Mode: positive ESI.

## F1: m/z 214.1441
low [<5%]: [79.0454,82.0649,83.0493 [C5H7O+],85.0888,86.0605,87.0443,94.0651 [C6H8N+],95.0493,98.0602 [C5H8NO+],101.0599,109.0649,109.1015,110.0602 [C6H8NO+],111.0445 [C6H7O2+],112.0758 [C6H10NO+],113.0597 [C6H9O2+],126.0915,129.0551 [C6H9O3+ (C5H11N lost)],136.1121 [C9H14N+ (C2H6O3 lost)],141.0004,149.9403,150.1284 [C10H16N+ (CH2O2 + H2O lost)],154.0858 [C8H12NO2+ (C3H8O lost)],154.1227 [C9H16NO+ (C2H4O2 lost)],158.0275,158.0810 [C7H12NO3+ (C4H8 lost)],178.1223,186.0912]
mid [5-20%]: [84.0811 [C5H10N+],128.0708 [C6H10NO2+ (C5H10O lost)],140.0708 [C7H10NO2+ (C4H10O lost)],168.1385 [C10H18NO+ (CH2O2 lost)],196.1334 [C11H18NO2+ (H2O lost)]]
high [>20%]: [86.0966 [C5H12N+],214.1439 [precursor]]
-> C11H20NO3+; most likely C11H19NO3 as [M+H]+. No structure assigned. Estimated probability 0.74. Retention 8.1 min.

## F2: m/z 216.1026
low [<5%]: [79.0277,92.9495,128.1071,138.0547 [C7H8NO2+ (C6H6 lost)],138.9508,143.0852 [C11H11+ (C2H3NO2 lost)],155.0732,156.1019,172.0759 [C11H10NO+ (C2H4O lost)],180.1007,188.0703 [C11H10NO2+ (C2H4 lost)],198.1108]
mid [5-20%]: [117.0700 [C9H9+ (C4H5NO2 lost)],170.0974 [C12H12N+ (CH2O2 lost)],170.1178,173.0837 [C11H11NO+•],174.0916 [C11H12NO+ (C2H2O lost)],198.0914 [C13H12NO+ (H2O lost)],198.1849]
high [>20%]: [91.0542 [C7H7+],156.0807 [C11H10N+ (C2H4O2 lost)],216.1024 [precursor]]
-> Composition C13H14NO2+; not identified further. Estimated probability 0.99. Retention 8.6 min.

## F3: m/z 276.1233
low [<5%]: [105.0699,202.1228]
mid [5-20%]: [170.0965 [C12H12N+],184.1124 [C13H14N+ (C2H4O4 lost)],212.1072 [C14H14NO+ (CH2O2 + H2O lost)]]
high [>20%]: [230.1178 [C14H16NO2+ (CH2O2 lost)]]
-> Composition C15H18NO4+; not identified further. Estimated probability 0.99. Retention 8.5 min.

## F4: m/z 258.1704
low [<5%]: [85.0226,86.0602,98.0969,129.0553 [C6H9O3+],142.0868,144.1022,240.1234]
mid [5-20%]: [84.0811 [C5H10N+],96.0811 [C6H10N+],212.1290 [C11H18NO3+ (C2H6O lost)]]
high [>20%]: [126.0916 [C7H12NO+],154.0865 [C8H12NO2+],172.0971 [C8H14NO3+ (C5H10O lost)],240.1596 [C13H22NO3+ (H2O lost)],258.1699 [precursor]]
-> C13H24NO4+; most likely C13H23NO4 as [M+H]+. No structure assigned. Estimated probability 0.72. Retention 8.1 min.

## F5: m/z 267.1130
low [<5%]: [102.9095,104.0702,137.1069,149.0713 [C8H9N2O+],169.0763 [C11H9N2+ (C5H6O2 lost)],185.0711 [C11H9N2O+ (C5H6O lost)],188.8723,219.1219,231.1227,234.8716,235.1450,236.7780]
mid [5-20%]: [211.0869 [C13H11N2O+ (C3H4O lost)],249.1031 [C16H13N2O+ (H2O lost)]]
high [>20%]: [223.0871 [C14H11N2O+ (C2H4O lost)],267.1130 [precursor]]
-> C16H15N2O2+; most likely C16H14N2O2 as [M+H]+. No structure assigned. Estimated probability 0.93. Retention 8.0 min.
Candidates for C16H14N2O2 [M+H]+, with the chance of each: O=CCCCC(=O)c1nccc2c1[nH]c1ccccc12 (in silico) (0.11); CC(=O)CCC(=O)c1nccc2c1[nH]c1ccccc12 (in silico) (0.05); not listed (0.84)

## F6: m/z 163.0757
low [<5%]: [81.0339,85.0648,95.0493 [C6H7O+ (C4H4O lost)],95.0859,109.0648 [C7H9O+ (C3H2O lost)],116.9660]
mid [5-20%]: [79.0545 [C6H7+ (C4H4O2 lost)],83.0493 [C5H7O+ (C5H4O lost)],91.0544 [C7H7+ (C3H4O2 lost)],93.0701 [C7H9+ (C3H2O2 lost)],105.0700 [C8H9+ (C2H2O2 lost)],107.0492 [C7H7O+ (C3H4O lost)],115.0542 [C9H7+ (CH4O2 lost)],121.0286 [C7H5O2+ (C3H6 lost)],121.0648 [C8H9O+ (C2H2O lost)],139.9822,140.0299,145.0647 [C10H9O+ (H2O lost)]]
high [>20%]: [107.0856 [C8H11+ (C2O2 lost)],117.0700 [C9H9+ (CH2O2 lost)],135.0805 [C9H11O+ (CO lost)],163.0755 [precursor]]
-> Composition C10H11O2+; not identified further. Estimated probability 1.00. Retention 8.2 min.

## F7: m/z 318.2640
low [<5%]: [127.1118 [C8H15O+],190.1098,275.1697]
mid [5-20%]: [125.0959 [C8H13O+],159.1169 [C12H15+],161.1330 [C12H17+],201.1644 [C15H21+],255.1954 [C15H27O3+ (C2H9NO lost)],318.2629 [precursor]]
high [>20%]: [143.1067 [C8H15O2+],219.1746 [C15H23O+ (C2H13NO3 lost)],237.1848 [C15H25O2+ (C2H11NO2 lost)]]
-> Ion formula probably C17H36NO4+. Estimated probability 0.70. Retention 8.6 min.

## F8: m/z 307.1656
low [<5%]: [75.8952,79.0530,120.0809,215.7937,220.8709]
mid [5-20%]: [84.0809 [C5H10N+],86.0965 [C5H12N+],146.0595 [C9H8NO+],162.0552 [C9H8NO2+],174.1283 [C12H16N+],192.0662 [C10H10NO3+],219.1502 [C13H19N2O+ (C3H4O3 lost)],261.1595 [C15H21N2O2+ (CH2O2 lost)]]
high [>20%]: [202.1229 [C13H16NO+],230.1180 [C14H16NO2+ (C2H7NO2 lost)],248.1282 [C14H18NO3+ (C2H5NO lost)],289.1546 [C16H21N2O3+ (H2O lost)],307.1696]
-> C16H23N2O4+; most likely C16H22N2O4 as [M+H]+. No structure assigned. Estimated probability 0.70. Retention 8.3 min.

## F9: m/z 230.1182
low [<5%]: [107.8794,120.0809,128.0696,130.0643,131.0865 [C10H11+ (C4H5NO2 lost)],156.1385,158.0959 [C11H12N+ (C3H4O2 lost)],169.0886]
mid [5-20%]: [91.0543 [C7H7+],98.0604 [C5H8NO+],105.0699 [C8H9+],166.0005,168.0808 [C12H10N+ (C2H6O2 lost)]]
high [>20%]: [170.0966 [C12H12N+ (C2H4O2 lost)],184.1123 [C13H14N+ (CH2O2 lost)],212.1073 [C14H14NO+ (H2O lost)],230.1181 [precursor]]
-> Composition C14H16NO2+; not identified further. Estimated probability 1.00. Retention 8.2 min.

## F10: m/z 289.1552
low [<5%]: [96.8823,98.0964 [C6H12N+],119.8975,120.0796,134.1233,169.0765 [C11H9N2+],225.1389,243.0688,271.0636,286.7462]
mid [5-20%]: [220.9347]
high [>20%]: [88.0395 [C3H6NO2+],90.9768,130.0654 [C9H8N+],144.1022 [C7H14NO2+],186.1281 [C13H16N+],243.1495 [C15H19N2O+ (CH2O2 lost)],271.1444 [C16H19N2O2+ (H2O lost)],289.1548 [precursor]]
-> C16H21N2O3+; most likely C16H20N2O3 as [M+H]+. No structure assigned. Estimated probability 0.98. Retention 7.8 min.
Candidates for C16H20N2O3 [M+H]+, with the chance of each: CC(C)CC(NCC(=O)c1c[nH]c2ccccc12)C(=O)O (in silico) (0.17); not listed (0.83)

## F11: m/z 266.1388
low [<5%]: [220.1335,224.1284]
mid [5-20%]: [107.0492 [C7H7O+],132.1020 [C6H14NO2+],248.1275 [C14H18NO3+ (H2O lost)],266.1385 [precursor]]
high [>20%]: [86.0966 [C5H12N+],164.1071 [C10H14NO+],206.1178 [C12H16NO2+ (C2H4O2 lost)]]
-> Composition C14H20NO4+; not identified further. Estimated probability 0.99. Retention 8.4 min.

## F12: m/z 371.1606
low [<5%]: [98.0603,110.9590,144.0661 [C6H10NO3+],144.0809,184.1123 [C13H14N+],228.1236 [C11H18NO4+],240.1021,275.0093,353.1477,354.6776]
mid [5-20%]: [146.0603 [C9H8NO+]]
high [>20%]: [97.0286 [C5H5O2+],130.0656 [C9H8N+],188.0711 [C11H10NO2+],226.0861 [C14H12NO2+],228.1026 [C14H14NO2+],284.0917 [C16H14NO4+ (C4H9NO lost)],371.1604 [precursor]]
-> Ion formula probably C20H23N2O5+. Estimated probability 0.79. Retention 7.9 min.

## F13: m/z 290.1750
low [<5%]: [244.0974,260.8909,272.1349]
mid [5-20%]: [88.0757 [C4H10NO+],157.1010 [C12H13+],185.0955 [C13H13O+],203.1073 [C13H15O2+ (C4H9NO lost)]]
high [>20%]: [158.0966 [C11H12N+],168.1022 [C9H14NO2+],272.1646 [C17H22NO2+ (H2O lost)],290.1747 [precursor]]
-> Composition C17H24NO3+; not identified further. Estimated probability 0.97. Retention 8.5 min.

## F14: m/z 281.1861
low [<5%]: [91.0243,100.0758,152.8909,205.1702]
mid [5-20%]: [166.1229 [C10H16NO+],249.1604 [C14H21N2O2+ (CH4O lost)]]
high [>20%]: [156.1385 [C9H18NO+],281.1864 [precursor]]
-> C15H25N2O3+; most likely C15H24N2O3 as [M+H]+. No structure assigned. Likely class: Carboxylic acids and derivatives. Estimated probability 0.72. Retention 8.6 min.

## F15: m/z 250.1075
low [<5%]: [87.0593,91.0546 [C7H7+],101.0475,102.0553,103.8860,105.0698,107.0487,112.0401,119.0732,134.0328,134.0963,206.1173]
mid [5-20%]: [103.0544 [C8H7+],131.0494 [C9H7O+],144.0811 [C10H10N+],174.0918 [C11H12NO+ (C2H4O3 lost)],186.0912 [C12H12NO+ (CH2O2 + H2O lost)],208.0973 [C11H14NO3+ (C2H2O lost)]]
high [>20%]: [162.0914 [C10H12NO+ (C3H4O3 lost)],204.1023 [C12H14NO2+ (CH2O2 lost)],250.1078 [precursor]]
-> Composition C13H16NO4+; not identified further. Likely class: Carboxylic acids and derivatives. Estimated probability 1.00. Retention 8.2 min.

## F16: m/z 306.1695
low [<5%]: [75.0644,100.0396 [C4H6NO2+],130.0656 [C9H8N+],131.0856 [C10H11+],166.0865 [C9H12NO2+],219.1266,234.1121,260.1277 [C15H18NO3+ (C2H6O lost)],265.0689,288.1596 [C17H22NO3+ (H2O lost)],296.9306]
mid [5-20%]: [97.0648 [C6H9O+],112.0759 [C6H10NO+],119.0731 [C8H9N+•],120.0808 [C8H10N+],174.1279 [C12H16N+],260.1645 [C16H22NO2+ (CH2O2 lost)]]
high [>20%]: [91.0543 [C7H7+],128.0707 [C6H10NO2+],141.0910 [C8H13O2+],172.1123 [C12H14N+],190.1228 [C12H16NO+],218.1178 [C13H16NO2+ (C4H8O2 lost)],220.1334 [C13H18NO2+ (C4H6O2 lost)],306.1693 [precursor]]
-> Composition C17H24NO4+; not identified further. Estimated probability 0.99. Retention 8.4 min.

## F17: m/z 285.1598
low [<5%]: [99.0441 [C5H7O2+],109.0759 [C6H9N2+],136.0760 [C8H10NO+],136.0997 [C8H12N2+•],137.1075 [C8H13N2+],165.0659,194.1051 [C10H14N2O2+•],239.1553 [C16H19N2+ (CH2O2 lost)],267.1134]
mid [5-20%]: [148.0997 [C9H12N2+•],187.1231 [C12H15N2+ (C5H6O2 lost)]]
high [>20%]: [285.1599 [precursor]]
-> C17H21N2O2+; most likely C17H20N2O2 as [M+H]+. No structure assigned. Estimated probability 0.73. Retention 8.3 min.

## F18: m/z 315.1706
low [<5%]: [79.9795,90.0921,91.0544,97.0284 [C5H5O2+],116.0708,137.0838,148.0987,167.1173,217.0718,229.0726,232.9282,239.1546,269.1650 [C17H21N2O+ (CH2O2 lost)],283.1754,287.7334,297.1316]
mid [5-20%]: [129.0547 [C6H9O3+],135.0921 [C8H11N2+],156.1386 [C9H18NO+],237.1390 [C16H17N2+ (C2H6O3 lost)]]
high [>20%]: [187.1230 [C12H15N2+],283.1441 [C17H19N2O2+ (CH4O lost)],315.1702 [precursor]]
-> C18H23N2O3+; most likely C18H22N2O3 as [M+H]+. No structure assigned. Estimated probability 0.87. Retention 8.1 min.

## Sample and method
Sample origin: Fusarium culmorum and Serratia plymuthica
Instrument: Q-Exactive
Preparation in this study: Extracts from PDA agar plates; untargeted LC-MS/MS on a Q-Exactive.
Run details: medium: PDA agar; treatment: co-culture interaction zone
Title: Fusarium - Serratia Interaction
Keywords: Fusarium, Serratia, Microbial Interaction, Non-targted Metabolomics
